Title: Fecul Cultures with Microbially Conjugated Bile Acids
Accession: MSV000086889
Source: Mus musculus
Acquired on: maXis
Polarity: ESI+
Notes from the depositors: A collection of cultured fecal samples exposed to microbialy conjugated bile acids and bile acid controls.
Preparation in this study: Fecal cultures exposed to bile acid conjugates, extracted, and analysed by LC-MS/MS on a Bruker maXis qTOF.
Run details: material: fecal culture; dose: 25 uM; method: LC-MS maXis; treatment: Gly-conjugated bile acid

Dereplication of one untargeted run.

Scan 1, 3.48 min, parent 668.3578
(229.1536 : 100) = C11H21N2O3+
(212.1020 : 84) = C9H14N3O3+
(440.2515 : 43) = C25H34N3O4+
(244.1280 : 15)
(184.1069 : 11) = C8H14N3O2+
(230.1543 : 11)
(441.2500 : 10)
(201.1240 : 9)
(167.0815 : 8) = C8H11N2O2+
(326.1728 : 7)
(229.1205 : 7) = C15H17O2+
(343.1948 : 7)
(243.1354 : 6) = C16H19O2+
(213.1016 : 6) = C13H13N2O+
(129.1007 : 5) = C6H13N2O+
(147.0733 : 4)
(197.1268 : 4)
(309.1485 : 4)
(213.0844 : 4)
(258.1506 : 4)
(195.0740 : 4)
(264.1336 : 4)
(185.1617 : 4)
(101.0715 : 4)
(183.1462 : 4)
(652.3445 : 3)
(159.0938 : 3)
(259.1356 : 3)
ID: Likely formula C30H49N7O10 ([M+H]+, ion C30H50N7O10+). Class: Peptidomimetics. (p = 0.96)

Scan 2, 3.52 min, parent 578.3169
(201.1216 : 100) = C9H17N2O3+
(173.1275 : 67) = C8H17N2O2+
(136.0747 : 40) = C8H10NO+
(300.1874 : 29)
(279.1297 : 29)
(244.1283 : 17)
(116.0686 : 15) = C5H10NO2+
(211.1435 : 11) = C11H19N2O2+
(223.1565 : 9)
(174.1276 : 9) = C12H16N+
(215.1349 : 7)
(301.1960 : 6) = C16H29O5+
(217.0849 : 6) = C13H13O3+
(263.1360 : 6) = C14H19N2O3+
(397.2184 : 6)
(467.2451 : 6)
(183.1547 : 6)
(280.1323 : 5)
(230.1071 : 5)
(86.0956 : 5) = C5H12N+
(245.1304 : 5)
(327.1644 : 5)
(120.0819 : 5)
(202.1185 : 5)
(328.1177 : 5) = C18H18NO5+
(235.1440 : 5)
(115.0840 : 5)
(110.0671 : 5)
ID: Likely formula C28H43N5O8 ([M+H]+, ion C28H44N5O8+). (p = 0.94)

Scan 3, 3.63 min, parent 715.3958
(228.1313 : 100) = C10H18N3O3+
(471.2180 : 64)
(244.0887 : 57)
(357.1722 : 46)
(426.1946 : 40)
(584.3030 : 33)
(341.1111 : 29)
(200.1377 : 27) = C9H18N3O2+
(358.1370 : 26)
(341.2146 : 25)
(369.1039 : 24)
(183.1106 : 24) = C9H15N2O2+
(245.0994 : 23)
(556.2997 : 23)
(567.2710 : 22)
(443.2182 : 20)
(339.1667 : 19)
(585.2892 : 19)
(173.1274 : 19) = C8H17N2O2+
(244.1297 : 19)
(454.1981 : 18)
(86.0950 : 18) = C5H12N+
(245.1786 : 17) = C8H21N8O+
(425.2349 : 17)
(294.1463 : 16)
(229.1223 : 16)
(409.1652 : 16)
(472.2198 : 16)
ID: Likely formula C31H54N8O11 ([M+H]+, ion C31H55N8O11+). (p = 0.94)

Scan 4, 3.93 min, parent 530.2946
(229.1528 : 100) = C11H21N2O3+
(155.0800 : 49) = C7H11N2O2+
(127.0842 : 41)
(230.1543 : 14)
(120.0774 : 12)
(284.1306 : 11) = C11H18N5O4+
(217.1339 : 5)
(186.1194 : 5)
(183.1475 : 4) = C10H19N2O+
(102.0540 : 4)
(376.2205 : 4)
(256.1383 : 4)
(302.1439 : 4)
(128.0865 : 3)
(274.1514 : 3)
(397.2067 : 3)
(301.1536 : 2)
(136.0741 : 2)
(245.1215 : 2)
(223.1404 : 2)
ID: Likely formula C27H39N5O6 ([M+H]+, ion C27H40N5O6+). Class: Polypeptides. (p = 0.96).
Candidates for C27H39N5O6 [M+H]+, with the chance of each: CCC(C)C(NC(=O)C1CCCN1C(=O)C(Cc1ccccc1)NC(=O)C1CCCN1C(=O)CN)C(=O)O, p=49%; CC(C)CC(NC(=O)C1CCCN1C(=O)C(Cc1ccccc1)NC(=O)C1CCCN1C(=O)CN)C(=O)O, p=21%; other, p=30%

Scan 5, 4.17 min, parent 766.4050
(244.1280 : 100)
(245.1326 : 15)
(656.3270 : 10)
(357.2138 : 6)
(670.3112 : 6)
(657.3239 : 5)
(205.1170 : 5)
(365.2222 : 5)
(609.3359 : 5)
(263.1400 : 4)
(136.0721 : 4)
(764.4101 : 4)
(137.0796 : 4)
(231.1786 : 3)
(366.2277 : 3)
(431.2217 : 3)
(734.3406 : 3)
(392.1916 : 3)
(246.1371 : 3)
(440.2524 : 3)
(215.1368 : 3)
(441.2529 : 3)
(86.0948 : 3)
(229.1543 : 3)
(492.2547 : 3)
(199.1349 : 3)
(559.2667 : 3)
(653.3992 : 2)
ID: Unknown.

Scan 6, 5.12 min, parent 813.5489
(353.2451 : 100) = C24H33O2+
(389.2666 : 57) = C24H37O4+
(371.2560 : 50) = C24H35O3+
(354.2490 : 26)
(335.2343 : 23) = C24H31O+
(271.1672 : 13) = C18H23O2+
(390.2703 : 13)
(372.2595 : 12)
(245.1519 : 8) = C16H21O2+
(336.2376 : 6)
(317.2229 : 4)
(355.2521 : 3)
(272.1700 : 3)
(407.2775 : 2)
(391.2740 : 2)
ID: Ion formula C48H77O10+; adduct and structure open. Class: Steroids and steroid derivatives. (p = 1.00)

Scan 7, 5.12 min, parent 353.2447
(143.0838 : 100) = C11H11+
(183.1142 : 69) = C14H15+
(209.1289 : 63) = C16H17+
(235.1453 : 62) = C18H19+
(169.0990 : 57) = C13H13+
(145.0992 : 57) = C11H13+
(157.0989 : 53) = C12H13+
(196.1212 : 52)
(185.1300 : 42) = C14H17+
(171.1148 : 38) = C13H15+
(225.1599 : 37) = C17H21+
(197.1286 : 37)
(170.1060 : 34)
(210.1369 : 28)
(297.1819 : 24) = C20H25O2+ (loss of C4H8)
(227.1409 : 23) = C16H19O+
(184.1219 : 23)
(195.1151 : 22) = C15H15+
(155.0833 : 21) = C12H11+
(199.1439 : 19)
(181.0987 : 17) = C14H13+
(253.1550 : 17) = C18H21O+
(317.2220 : 17) = C24H29+ (loss of 2 H2O)
(182.1096 : 17)
(193.0979 : 16) = C15H13+
(271.1635 : 16)
(335.2317 : 16) = C24H31O+ (loss of H2O)
(245.1479 : 16)
ID: Ion formula C24H33O2+; adduct and structure open. Class: Steroids and steroid derivatives. (p = 1.00) Possibly an in-source product of 6.

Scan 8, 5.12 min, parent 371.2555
(197.1308 : 100) = C15H17+
(353.2453 : 87) = C24H33O2+ (loss of H2O)
(335.2333 : 80) = C24H31O+ (loss of 2 H2O)
(169.0997 : 79) = C13H13+
(183.1152 : 69) = C14H15+
(133.1003 : 67) = C10H13+
(157.1001 : 63) = C12H13+
(199.1458 : 58) = C15H19+
(209.1311 : 56) = C16H17+
(227.1422 : 51) = C16H19O+
(211.1471 : 51) = C16H19+
(131.0840 : 48) = C10H11+
(143.0839 : 47) = C11H11+
(175.1113 : 45) = C12H15O+
(105.0686 : 45) = C8H9+
(225.1620 : 41) = C17H21+
(159.1152 : 40) = C12H15+
(145.1003 : 39) = C11H13+
(147.1158 : 38) = C11H15+
(185.1298 : 37) = C14H17+
(107.0828 : 37)
(119.0833 : 36) = C9H11+
(171.1156 : 35) = C13H15+
(241.1585 : 34) = C17H21O+
(155.0844 : 33) = C12H11+
(223.1484 : 33)
(213.1654 : 32)
(195.1160 : 32) = C15H15+
ID: Ion formula C24H35O3+; adduct and structure open. Class: Steroids and steroid derivatives. (p = 1.00)

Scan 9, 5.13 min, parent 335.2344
(209.1285 : 100) = C16H17+
(227.1390 : 33) = C16H19O+
(210.1300 : 30)
(183.1147 : 26) = C14H15+
(194.1037 : 20)
(181.1003 : 19) = C14H13+
(199.1456 : 16) = C15H19+
(157.1018 : 15)
(179.0854 : 13) = C14H11+
(263.1794 : 12) = C20H23+ (loss of C4H8O)
(197.1341 : 11)
(143.0856 : 11) = C11H11+
(155.0835 : 10) = C12H11+
(128.0600 : 10)
(317.2227 : 9) = C24H29+ (loss of H2O)
(168.0956 : 9)
(180.0913 : 9)
(182.1046 : 8)
(169.0963 : 8)
(171.1085 : 7)
(233.1286 : 7) = C18H17+
(228.1426 : 7)
(225.1606 : 7) = C17H21+
(158.1011 : 7)
(247.1507 : 6)
(235.1465 : 6) = C18H19+
(221.1349 : 6)
(225.1243 : 5) = C16H17O+
ID: Ion formula C24H31O+; adduct and structure open. (p = 0.90)

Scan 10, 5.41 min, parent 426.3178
(355.2623 : 100) = C24H35O2+ (loss of H9NO3)
(356.2655 : 28)
(213.1634 : 15) = C16H21+
(199.1463 : 11) = C15H19+
(159.1155 : 10) = C12H15+
(245.1512 : 9)
(254.2019 : 8)
(145.0986 : 8) = C11H13+
(227.1756 : 8) = C17H23+
(337.2505 : 7) = C24H33O+ (loss of H11NO4)
(373.2719 : 6)
(247.1645 : 6)
(161.1313 : 6) = C12H17+
(119.0827 : 6)
(147.1154 : 6) = C11H15+
(211.1475 : 6) = C16H19+
(133.0997 : 6) = C10H13+
(215.1771 : 6) = C16H23+
(227.1412 : 5) = C16H19O+
(185.1339 : 5)
(259.1672 : 5)
(107.0844 : 5) = C8H11+
(173.1312 : 4) = C13H17+
(239.1780 : 4)
(131.0849 : 4) = C10H11+
(209.1313 : 4) = C16H17+
(273.1809 : 4)
(105.0683 : 4) = C8H9+
ID: Formula C24H40O5, ion [M+NH4]+. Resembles cholic acid (C1CC2C3C(O)CC4CC(O)CCC4(C)C3CC(O)C2(C)C1C(C)CCC(=O)O) but not peak for peak; possibly an isomer. Belongs to Lipids and lipid-like molecules > Steroids and steroid derivatives.

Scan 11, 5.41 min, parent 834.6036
(373.2704 : 100) = C24H37O3+
(355.2605 : 62) = C24H35O2+
(426.3187 : 50) = C24H44NO5+
(374.2748 : 24)
(356.2634 : 16)
(391.2812 : 13) = C24H39O4+
(427.3217 : 12)
(431.2738 : 7) = C26H39O5+
(817.5818 : 6) = C48H81O10+ (loss of NH3)
(375.2790 : 3)
(392.2867 : 3)
(337.2483 : 2)
(818.5863 : 2)
(428.3272 : 2)
ID: Ion formula C48H84NO10+; adduct and structure open. Class: Steroids and steroid derivatives. (p = 0.97)

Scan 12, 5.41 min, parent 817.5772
(355.2603 : 100) = C24H35O2+
(373.2706 : 96) = C24H37O3+
(356.2646 : 26)
(374.2737 : 25)
(391.2809 : 4)
(357.2689 : 4)
(337.2513 : 3)
(375.2786 : 3)
ID: Ion formula C48H81O10+; adduct and structure open. Class: Steroids and steroid derivatives. (p = 1.00)
